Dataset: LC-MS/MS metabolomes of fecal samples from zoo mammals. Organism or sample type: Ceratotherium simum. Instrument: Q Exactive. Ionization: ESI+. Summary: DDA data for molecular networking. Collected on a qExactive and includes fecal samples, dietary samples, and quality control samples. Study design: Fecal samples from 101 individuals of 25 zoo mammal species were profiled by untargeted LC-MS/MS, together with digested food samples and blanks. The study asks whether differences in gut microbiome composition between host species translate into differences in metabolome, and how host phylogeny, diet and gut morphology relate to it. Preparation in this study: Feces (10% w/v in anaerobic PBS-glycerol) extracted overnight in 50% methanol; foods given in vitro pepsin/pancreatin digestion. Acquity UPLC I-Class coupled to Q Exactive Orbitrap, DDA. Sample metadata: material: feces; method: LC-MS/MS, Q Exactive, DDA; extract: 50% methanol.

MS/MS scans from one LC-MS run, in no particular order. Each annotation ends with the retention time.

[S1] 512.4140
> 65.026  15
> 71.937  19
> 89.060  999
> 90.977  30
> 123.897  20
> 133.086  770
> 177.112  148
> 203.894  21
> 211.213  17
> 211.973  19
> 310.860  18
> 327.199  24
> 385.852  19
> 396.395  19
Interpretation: Ion C26H58NO8+, likely [M+NH4]+ of C26H54O8; structure open. Likely class: Organooxygen compounds. Estimated probability 0.95. tR 8.01 min.
Peak formulas, by exact mass: 89.060 C4H9O2+; 133.086 C6H13O3+; 177.112 C8H17O4+
Candidates for C26H54O8 [M+NH4]+, with the chance of each: Dodecylheptaglycol, CCCCCCCCCCCCOCCOCCOCCOCCOCCOCCOCCO (30%); CCCCCCCCCCC(C)OCCOCCOCCOCCOCCOCCOCCO (in silico) (5%); none of these (65%)

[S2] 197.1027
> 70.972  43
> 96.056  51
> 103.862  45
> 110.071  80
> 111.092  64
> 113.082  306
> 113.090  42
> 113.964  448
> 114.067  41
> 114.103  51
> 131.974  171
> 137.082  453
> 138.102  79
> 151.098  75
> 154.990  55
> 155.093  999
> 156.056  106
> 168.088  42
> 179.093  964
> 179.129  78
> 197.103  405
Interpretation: Ion C8H13N4O2+, likely [M+H]+ of C8H12N4O2; structure open. Estimated probability 0.95. tR 8.78 min.
Peak formulas, by exact mass: 96.056 C4H6N3+ (C4H7NO2 lost); 110.071 C5H8N3+ (C3H5NO2 lost); 111.092 C6H11N2+ (C2H2N2O2 lost); 113.082 C4H9N4+ (C4H4O2 lost); 114.103 C5H12N3+ (C3HNO2 lost); 137.082 C6H9N4+ (C2H4O2 lost); 138.102 C7H12N3+ (CHNO2 lost); 151.098 C7H11N4+ (CH2O2 lost); 155.093 C6H11N4O+ (C2H2O lost); 179.093 C8H11N4O+ (H2O lost); 197.103 C8H13N4O2+ (precursor)

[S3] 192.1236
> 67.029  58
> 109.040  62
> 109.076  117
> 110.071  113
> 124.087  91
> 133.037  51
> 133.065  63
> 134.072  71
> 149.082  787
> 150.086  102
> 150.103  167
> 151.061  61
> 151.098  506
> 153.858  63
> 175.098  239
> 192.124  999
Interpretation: Composition C9H14N5+; not identified further. Estimated probability 0.99. tR 8.98 min.
Peak formulas, by exact mass: 67.029 C3H3N2+ (C6H11N3 lost); 109.076 C6H9N2+ (C3H5N3 lost); 110.071 C5H8N3+ (C4H6N2 lost); 124.087 C6H10N3+ (C3H4N2 lost); 134.072 C7H8N3+ (C2H6N2 lost); 149.082 C7H9N4+ (C2H5N lost); 150.103 C8H12N3+ (CH2N2 lost); 151.098 C7H11N4+ (C2H3N lost); 175.098 C9H11N4+ (NH3 lost); 192.124 C9H14N5+ (precursor)

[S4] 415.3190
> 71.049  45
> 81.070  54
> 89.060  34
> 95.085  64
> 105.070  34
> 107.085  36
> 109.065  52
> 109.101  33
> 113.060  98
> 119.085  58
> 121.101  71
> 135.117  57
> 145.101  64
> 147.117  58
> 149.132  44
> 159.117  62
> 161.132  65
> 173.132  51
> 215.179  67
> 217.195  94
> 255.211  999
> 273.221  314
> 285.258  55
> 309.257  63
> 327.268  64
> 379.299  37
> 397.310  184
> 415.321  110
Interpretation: Level 3: related to the [M+H-H2O]+ ion of Tigogenin, CC1CCC2(OC1)OC1CC3C4CCC5CC(O)CCC5(C)C4CCC3(C)C1C2C, with +O (+15.9949 Da). That gives C27H43O3+. Treat the relationship as a lead only. tR 6.92 min.
Peak formulas, by exact mass: 71.049 C4H7O+; 81.070 C6H9+; 95.085 C7H11+; 105.070 C8H9+; 107.085 C8H11+; 109.065 C7H9O+; 109.101 C8H13+; 113.060 C6H9O2+; 119.085 C9H11+; 121.101 C9H13+; 135.117 C10H15+; 145.101 C11H13+; 147.117 C11H15+; 149.132 C11H17+; 159.117 C12H15+; 161.132 C12H17+; 173.132 C13H17+; 215.179 C16H23+; 217.195 C16H25+ (C11H18O3 lost); 255.211 C19H27+ (C8H16O3 lost); 285.258 C21H33+ (C6H10O3 lost); 397.310 C27H41O2+ (H2O lost); 415.321 C27H43O3+ (precursor)

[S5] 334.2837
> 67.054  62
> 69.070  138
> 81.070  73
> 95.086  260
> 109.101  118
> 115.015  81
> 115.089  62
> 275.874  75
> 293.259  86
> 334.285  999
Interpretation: Composition C20H36N3O+; not identified further. Estimated probability 0.99. tR 10.34 min.
Peak formulas, by exact mass: 67.054 C5H7+; 69.070 C5H9+; 81.070 C6H9+; 95.086 C7H11+; 109.101 C8H13+; 293.259 C18H33N2O+ (C2H3N lost); 334.285 C20H36N3O+ (precursor)

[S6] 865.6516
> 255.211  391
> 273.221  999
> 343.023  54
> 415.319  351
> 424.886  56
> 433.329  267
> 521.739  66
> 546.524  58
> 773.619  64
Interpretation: Composition C54H89O8+; not identified further. Estimated probability 0.91. tR 8.20 min.
Peak formulas, by exact mass: 255.211 C19H27+; 273.221 C19H29O+; 415.319 C27H43O3+

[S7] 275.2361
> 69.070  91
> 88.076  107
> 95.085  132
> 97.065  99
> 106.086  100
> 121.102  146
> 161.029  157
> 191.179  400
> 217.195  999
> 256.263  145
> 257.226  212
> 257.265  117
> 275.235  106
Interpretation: Composition C19H31O+; not identified further. Estimated probability 1.00. tR 7.31 min.
Peak formulas, by exact mass: 69.070 C5H9+; 95.085 C7H11+ (C12H20O lost); 97.065 C6H9O+ (C13H22 lost); 121.102 C9H13+ (C10H18O lost); 191.179 C14H23+ (C5H8O lost); 217.195 C16H25+ (C3H6O lost); 257.226 C19H29+ (H2O lost); 275.235 C19H31O+ (precursor)

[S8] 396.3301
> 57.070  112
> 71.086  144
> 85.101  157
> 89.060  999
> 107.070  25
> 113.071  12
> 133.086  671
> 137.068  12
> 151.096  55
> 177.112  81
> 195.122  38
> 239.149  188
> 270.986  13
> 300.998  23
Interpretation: Ion C20H46NO6+, likely [M+NH4]+ of C20H42O6; structure open. Likely class: Organooxygen compounds. Estimated probability 0.96. tR 7.27 min.
Peak formulas, by exact mass: 57.070 C4H9+; 71.086 C5H11+; 85.101 C6H13+; 89.060 C4H9O2+; 133.086 C6H13O3+; 151.096 C6H15O4+; 177.112 C8H17O4+; 239.149 C10H23O6+ (C10H23N lost)
Candidates for C20H42O6 [M+NH4]+, with the chance of each: 2-[2-[2-[2-(2-decoxyethoxy)ethoxy]ethoxy]ethoxy]ethanol, CCCCCCCCCCOCCOCCOCCOCCOCCO (14%); CCCCCCCCC(C)OCCOCCOCCOCCOCCO (13%); CCCCCCC(C)CCOCCOCCOCCOCCOCCO (4%); CCCCCCCC(CC)OCCOCCOCCOCCOCCO (3%); none of these (66%)

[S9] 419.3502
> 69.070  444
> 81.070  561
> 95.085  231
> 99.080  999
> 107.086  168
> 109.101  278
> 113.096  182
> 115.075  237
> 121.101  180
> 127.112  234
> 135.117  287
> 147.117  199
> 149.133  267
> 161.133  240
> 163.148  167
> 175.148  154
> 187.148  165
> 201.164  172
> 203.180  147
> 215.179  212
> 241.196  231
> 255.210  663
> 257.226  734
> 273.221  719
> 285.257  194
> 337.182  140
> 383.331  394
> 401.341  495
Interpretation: Composition C27H47O3+; not identified further. Likely class: Steroids and steroid derivatives. Estimated probability 1.00. tR 7.74 min.
Peak formulas, by exact mass: 69.070 C5H9+; 81.070 C6H9+; 95.085 C7H11+; 99.080 C6H11O+; 107.086 C8H11+; 109.101 C8H13+; 113.096 C7H13O+; 115.075 C6H11O2+; 121.101 C9H13+; 127.112 C8H15O+; 135.117 C10H15+; 147.117 C11H15+; 149.133 C11H17+; 161.133 C12H17+; 163.148 C12H19+; 175.148 C13H19+; 187.148 C14H19+; 201.164 C15H21+; 203.180 C15H23+; 215.179 C16H23+; 257.226 C19H29+ (C8H18O3 lost); 273.221 C19H29O+ (C8H18O2 lost); 285.257 C21H33+ (C6H14O3 lost); 383.331 C27H43O+ (2 H2O lost); 401.341 C27H45O2+ (H2O lost)

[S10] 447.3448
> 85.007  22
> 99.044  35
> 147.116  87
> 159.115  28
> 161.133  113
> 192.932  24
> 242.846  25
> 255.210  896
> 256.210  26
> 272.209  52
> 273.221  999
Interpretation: Ion C28H47O4+, likely [M+H]+ of C28H46O4; structure open. Estimated probability 0.98. tR 7.77 min.
Peak formulas, by exact mass: 147.116 C11H15+; 161.133 C12H17+; 255.210 C19H27+ (C9H20O4 lost); 273.221 C19H29O+ (C9H18O3 lost)
Candidates for C28H46O4 [M+H]+, with the chance of each: CC1C2C(CC3C4CCC5CC(O)CCC5(C)C4CCC32C)OC12CCC(C)(CO)CO2 (in silico) (14%); COC1CCC2(C)C(CCC3C2CCC2(C)C3CC3OC4(OCC(C)CC4O)C(C)C32)C1 (7%); COCC1C2C(CC3C4CC(O)C5CCCCC5(C)C4CCC32C)OC12CCC(C)CO2 (5%); COCC1C2C(CC3C4CCC5(O)CCCCC5(C)C4CCC32C)OC12CCC(C)CO2 (3%); none of these (71%)

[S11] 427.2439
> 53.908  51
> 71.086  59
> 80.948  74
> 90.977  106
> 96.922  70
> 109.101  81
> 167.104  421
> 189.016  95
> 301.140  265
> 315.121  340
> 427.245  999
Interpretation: Ion C24H36NaO5+, likely [M+Na]+ of C24H36O5; structure open. Likely class: Benzene and substituted derivatives. Estimated probability 0.92. tR 8.38 min.
Peak formulas, by exact mass: 71.086 C5H11+; 109.101 C8H13+; 167.104 C8H16NaO2+; 189.016 C8H6NaO4+; 301.140 C16H22NaO4+ (C8H14O lost); 315.121 C16H20NaO5+ (C8H16 lost); 427.245 C24H36NaO5+ (precursor)
Candidates for C24H36O5 [M+Na]+, with the chance of each: CCCCC(CC)COC(=O)c1ccccc1C(=O)OCC(CC)CCC(C)=O (in silico) (14%); 2-O-octanoyl 1-O-octyl benzene-1,2-dicarboxylate, CCCCCCCCOC(=O)c1ccccc1C(=O)OC(=O)CCCCCCC (12%); none of these (74%)
